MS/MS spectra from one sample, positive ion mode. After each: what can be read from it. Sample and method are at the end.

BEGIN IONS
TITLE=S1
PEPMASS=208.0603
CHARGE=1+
89.039 13 C7H5+
91.055 6
92.046 11
104.955 7
106.065 13 C7H8N+
107.049 7 C7H7O+
116.050 27 C8H6N+ (C2H4O4 lost)
134.060 35 C8H8NO+ (C2H2O3 lost)
138.962 6
144.044 51 C9H6NO+ (CH2O2 + H2O lost)
145.046 13
148.039 11 C8H6NO2+ (C2H4O2 lost)
156.974 8
158.993 8
162.055 100 C9H8NO2+ (CH2O2 lost)
163.057 10
164.063 8
174.985 11
END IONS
Likely formula C10H9NO4 ([M+H]+, ion C10H10NO4+). Likely class: Indoles and derivatives. (p = 0.94). Elutes at 123 s.
Chance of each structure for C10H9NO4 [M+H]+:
- 2-(7-hydroxy-2-oxo-1,3-dihydroindol-3-yl)acetic acid, O=C(O)CC1C(=O)Nc2c(O)cccc21 (0.14)
- 2-(6-hydroxy-2-oxo-1,3-dihydroindol-3-yl)acetic acid, O=C(O)CC1C(=O)Nc2cc(O)ccc21 (0.05)
- 2-(5-hydroxy-2-oxo-1,3-dihydroindol-3-yl)acetic acid, O=C(O)CC1C(=O)Nc2ccc(O)cc21 (in silico) (0.03)
- other (0.78)

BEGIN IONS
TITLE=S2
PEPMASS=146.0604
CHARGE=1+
77.038 4 C6H5+ (C3H3NO lost)
89.037 4
91.055 14 C7H7+ (C2HNO lost)
101.037 9
102.045 12
103.053 5 C8H7+ (HNCO lost)
104.049 7 C7H6N+ (C2H2O lost)
105.056 7
117.056 25 C8H7N+•
118.064 4
127.042 5
128.049 100 C9H6N+ (H2O lost)
129.054 28
130.058 4
132.044 17 C8H6NO+ (CH2 lost)
133.051 11
144.044 7
146.059 38 C9H8NO+ precursor
END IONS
Ion formula C9H8NO+; adduct and structure open. Possibly formed in the source. (p = 1.00). Elutes at 153 s.

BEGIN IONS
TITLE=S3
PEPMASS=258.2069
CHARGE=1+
81.069 3
91.054 3
95.085 8 C7H11+
98.097 3
105.070 3
107.085 2
121.101 3
123.082 4
123.116 3
135.079 2
145.101 2
147.114 3
194.154 2
222.185 59 C14H24NO+ (2 H2O lost)
223.189 7
240.196 100 C14H26NO2+ (H2O lost)
241.199 17
258.206 25 C14H28NO3+ precursor
END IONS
Likely formula C14H27NO3 ([M+H]+, ion C14H28NO3+). (p = 0.91). Elutes at 178 s.
Chance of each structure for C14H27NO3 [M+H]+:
- CC1NC(CCCCCCCC(=O)O)CCC1O (0.12)
- other (0.88)

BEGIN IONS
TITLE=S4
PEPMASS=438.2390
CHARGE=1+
119.049 9 C8H7O+
147.044 100 C9H7O2+ coumaroyl acylium
148.047 9
203.118 5 C12H15N2O+
204.102 69 C12H14NO2+
205.105 10
218.117 4
221.128 6 C12H17N2O2+
274.192 4 C16H24N3O+
275.175 16 C16H23N2O2+
276.178 3
292.202 27 C16H26N3O2+
293.204 5
438.237 5 C25H32N3O4+ precursor
END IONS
C25H31N3O4, seen as [M+H]+. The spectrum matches Dicoumaroyl Spermidine, O=C(C=Cc1ccc(O)cc1)NCCCCNCCCNC(=O)C=Cc1ccc(O)cc1 (MSI level 2). Regioisomers cannot be ruled out by MS2. Elutes at 201 s.

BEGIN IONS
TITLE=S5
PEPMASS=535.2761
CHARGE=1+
86.059 8
86.095 7
112.077 14
116.070 42 C5H10NO2+
120.080 39 C8H10N+
130.087 11 C6H12NO2+
132.065 65 C5H10NO3+
159.077 7 C6H11N2O3+
225.160 42 C12H21N2O2+
226.164 10
227.139 13 C11H19N2O3+
243.169 9 C12H23N2O3+
245.150 100 C11H21N2O4+
246.152 13
253.154 10 C13H21N2O3+
263.138 70 C14H19N2O3+
264.141 13
273.145 27 C12H21N2O5+
END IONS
Likely formula C26H38N4O8 ([M+H]+, ion C26H39N4O8+). Likely class: Polypeptides. (p = 0.91). Elutes at 209 s.

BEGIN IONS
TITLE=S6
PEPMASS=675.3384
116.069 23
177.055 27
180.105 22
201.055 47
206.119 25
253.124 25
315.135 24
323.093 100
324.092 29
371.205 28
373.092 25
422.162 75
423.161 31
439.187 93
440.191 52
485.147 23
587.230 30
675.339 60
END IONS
Unassigned. Elutes at 213 s.

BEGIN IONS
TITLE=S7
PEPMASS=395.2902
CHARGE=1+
120.081 34 C8H10N+
121.101 41 C9H13+
145.101 28 C11H13+
147.081 48 C10H11O+
169.101 32 C13H13+
175.075 38 C11H11O2+
187.112 38 C13H15O+
201.090 32 C13H13O2+
211.113 28
215.108 39
225.162 34
243.175 44
271.168 43
342.242 72 C22H32NO2+ (2 H2O + NH3 lost)
359.267 79 C22H35N2O2+ (2 H2O lost)
360.255 33 C22H34NO3+ (H2O + NH3 lost)
377.278 100 C22H37N2O3+ (H2O lost)
395.288 37 C22H39N2O4+ precursor
END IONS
Best ion formula, uncertain: C22H39N2O4+. (p = 0.58). Elutes at 225 s.

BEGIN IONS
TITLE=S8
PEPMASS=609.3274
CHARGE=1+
299.142 19 C22H19O+
331.164 10 C18H23N2O4+
343.166 20 C19H23N2O4+
344.172 16 C16H26NO7+
358.152 16
359.161 100 C19H23N2O5+
360.164 38
456.249 10 C25H34N3O5+
464.219 10
466.233 66 C26H32N3O5+
467.240 35 C28H35O6+
468.246 19 C26H34N3O5+
484.245 15
485.247 19
486.252 15 C30H34N2O4+•
591.314 24 C33H43N4O6+ (H2O lost)
592.319 18
609.322 15 C33H45N4O7+ precursor
END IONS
Likely formula C33H44N4O7 ([M+H]+, ion C33H45N4O7+). Likely class: Tetrapyrroles and derivatives. (p = 0.96). Elutes at 238 s.

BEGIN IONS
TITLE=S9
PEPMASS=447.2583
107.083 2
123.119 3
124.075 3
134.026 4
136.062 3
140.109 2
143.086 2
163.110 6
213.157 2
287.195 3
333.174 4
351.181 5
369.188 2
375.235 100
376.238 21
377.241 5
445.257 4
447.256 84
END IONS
Not annotated. Elutes at 262 s.

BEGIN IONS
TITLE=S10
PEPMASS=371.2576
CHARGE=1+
95.087 73
105.070 76 C8H9+
107.084 60
119.085 63 C9H11+
123.080 69 C8H11O+
133.102 82
147.116 78 C11H15+
159.116 70 C12H15+
161.132 56 C12H17+
171.117 74 C13H15+
199.147 77 C15H19+
211.148 100 C16H19+
225.163 60 C17H21+
229.158 100 C16H21O+
261.183 78 C17H25O2+
353.244 64
355.263 79
371.256 56 C24H35O3+ precursor
END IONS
Ion formula C24H35O3+; adduct and structure open. Likely class: Steroids and steroid derivatives. (p = 1.00). Elutes at 267 s.

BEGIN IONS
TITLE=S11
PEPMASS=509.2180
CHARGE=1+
184.073 4
411.250 100 C24H36NaO4+ (H2O4S lost)
412.254 24
413.260 7
429.261 36 C24H38NaO5+ (SO3 lost)
430.263 9
431.265 2
445.223 2
END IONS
Likely formula C24H38O8S ([M+Na]+, ion C24H38NaO8S+). (p = 0.99). Elutes at 271 s.
Chance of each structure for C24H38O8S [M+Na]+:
- CC(CCC(=O)O)C1CCC2C3C(O)CC4CC(OS(=O)(=O)O)CCC4(C)C3CC(=O)C12C (in silico) (0.13)
- CC(CCC(=O)O)C1CCC2C3C(OS(=O)(=O)O)CC4CC(=O)CCC4(C)C3CC(O)C12C (0.13)
- CC(CCC(=O)O)C1CCC2C3C(=O)CC4CC(O)CCC4(C)C3CC(OS(=O)(=O)O)C12C (in silico) (0.03)
- other (0.71)

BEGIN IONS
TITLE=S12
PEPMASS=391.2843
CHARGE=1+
105.069 27 C8H9+
133.101 38 C10H13+
135.115 23
145.100 38 C11H13+
147.117 41 C11H15+
149.131 25 C11H17+
159.117 80 C12H15+
161.132 36 C12H17+
173.131 45 C13H17+
185.133 32 C14H17+
199.148 45 C15H19+
201.164 23 C15H21+
213.163 37 C16H21+
327.267 28 C23H35O+ (CH2O2 + H2O lost)
337.254 41 C24H33O+ (3 H2O lost)
355.262 100 C24H35O2+ (2 H2O lost)
356.267 24
373.273 29 C24H37O3+ (H2O lost)
END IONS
Likely formula C24H38O4 ([M+H]+, ion C24H39O4+). Likely class: Steroids and steroid derivatives. (p = 0.78). Elutes at 332 s.
Chance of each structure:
- CC(CCC(=O)O)C1CCC2C3CC(=O)C4CC(O)CCC4(C)C3CCC12C as [M+H]+ (0.16)
- 3beta,7beta-Dihydroxychol-5-en-24-oic Acid, CC(CCC(=O)O)C1CCC2C3C(O)C=C4CC(O)CCC4(C)C3CCC12C as [M+H]+ (0.06)
- Muricholic acid, CC(CCC(=O)O)C1CCC2C3C(O)C(O)C4CC(O)CCC4(C)C3CCC12C as [M+H-H2O]+ (0.04)
- 12alpha-hydroxy-3-oxo-5beta-cholan-24-oate, CC(CCC(=O)O)C1CCC2C3CCC4CC(=O)CCC4(C)C3CC(O)C12C as [M+H]+ (0.04)
- other (0.70)

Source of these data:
Sample origin: Mus musculus
Acquired on: maXis
Method: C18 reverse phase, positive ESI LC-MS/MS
Time: day after treatment: d11
Treatment stage: Post-treatment
Material: feces
Treatment: 6SL in drinking water
Repository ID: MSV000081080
